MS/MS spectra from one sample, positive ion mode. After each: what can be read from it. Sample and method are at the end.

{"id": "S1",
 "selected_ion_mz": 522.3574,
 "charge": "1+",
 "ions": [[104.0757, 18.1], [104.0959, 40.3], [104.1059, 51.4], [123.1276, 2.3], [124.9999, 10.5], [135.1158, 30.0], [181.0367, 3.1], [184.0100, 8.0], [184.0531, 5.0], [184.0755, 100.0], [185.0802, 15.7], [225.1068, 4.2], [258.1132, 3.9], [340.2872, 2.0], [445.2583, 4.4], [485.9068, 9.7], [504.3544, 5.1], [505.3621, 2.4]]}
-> Ion formula C26H53NO7P+; adduct and structure open. Likely class: Glycerophospholipids. Retention time: 2.1 min. Energy setting: 20.
Peak formulas, by exact mass: 104.1059 C5H14NO+; 124.9999 C2H6O4P+; 135.1158 C10H15+; 184.0755 C12H10NO+

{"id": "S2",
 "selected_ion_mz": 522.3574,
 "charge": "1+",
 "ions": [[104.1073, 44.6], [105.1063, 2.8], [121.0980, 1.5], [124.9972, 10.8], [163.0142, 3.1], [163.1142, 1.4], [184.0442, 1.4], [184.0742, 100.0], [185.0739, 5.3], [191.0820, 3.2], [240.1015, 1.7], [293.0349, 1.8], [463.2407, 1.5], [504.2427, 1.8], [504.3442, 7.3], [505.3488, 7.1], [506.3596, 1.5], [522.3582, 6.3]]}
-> Lipid: LPC 18:1 (C26H52NO7P, [M+H]+). The chain is known only by its carbons and double bonds. Retention time: 2.1 min. Energy setting: 20.
Peak formulas, by exact mass: 104.1073 C5H14NO+; 504.3442 C26H51NO6P+; 522.3582 C26H53NO7P+ precursor

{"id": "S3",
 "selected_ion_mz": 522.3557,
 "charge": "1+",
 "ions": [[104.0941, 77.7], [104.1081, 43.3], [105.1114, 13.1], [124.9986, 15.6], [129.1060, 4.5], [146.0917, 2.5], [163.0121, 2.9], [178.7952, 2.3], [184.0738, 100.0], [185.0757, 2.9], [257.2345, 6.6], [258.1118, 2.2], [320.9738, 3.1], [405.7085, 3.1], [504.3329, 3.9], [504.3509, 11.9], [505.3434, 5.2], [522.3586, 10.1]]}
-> Level 3: LPC 18:1 | C26H52NO7P | [M+H]+. The chain is known only by its carbons and double bonds. Retention time: 2.1 min. Energy setting: 20.
Peak formulas, by exact mass: 104.1081 C5H14NO+; 124.9986 C2H6O4P+; 184.0738 C5H15NO4P+; 522.3586 C26H53NO7P+ precursor

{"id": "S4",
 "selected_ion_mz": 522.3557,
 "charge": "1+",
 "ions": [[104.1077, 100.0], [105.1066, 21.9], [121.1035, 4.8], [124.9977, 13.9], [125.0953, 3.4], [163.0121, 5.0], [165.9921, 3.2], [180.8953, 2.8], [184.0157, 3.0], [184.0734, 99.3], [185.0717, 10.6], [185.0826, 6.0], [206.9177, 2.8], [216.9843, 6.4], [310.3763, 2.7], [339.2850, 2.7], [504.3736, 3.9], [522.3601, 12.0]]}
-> [M+H]+ of LPC 18:1, C26H52NO7P (rule-based lipid annotation). The chain is known only by its carbons and double bonds. Retention time: 2.1 min. Energy setting: 20.
Peak formulas, by exact mass: 104.1077 C5H14NO+; 184.0734 C5H15NO4P+; 522.3601 C26H53NO7P+ precursor

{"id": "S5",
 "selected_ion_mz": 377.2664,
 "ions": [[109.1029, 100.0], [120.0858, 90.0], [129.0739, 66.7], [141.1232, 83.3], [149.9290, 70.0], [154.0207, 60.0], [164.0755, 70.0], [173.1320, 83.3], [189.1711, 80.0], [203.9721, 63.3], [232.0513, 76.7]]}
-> No annotation. Retention time: 2.3 min. Energy setting: 20.

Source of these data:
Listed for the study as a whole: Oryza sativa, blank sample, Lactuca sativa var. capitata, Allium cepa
MS platform: Waters Xevo G2 Q-Tof
Sample: tissue: Endosperm; organism: Triticum aestivum; cultivar: Nanbu komugi
Dataset: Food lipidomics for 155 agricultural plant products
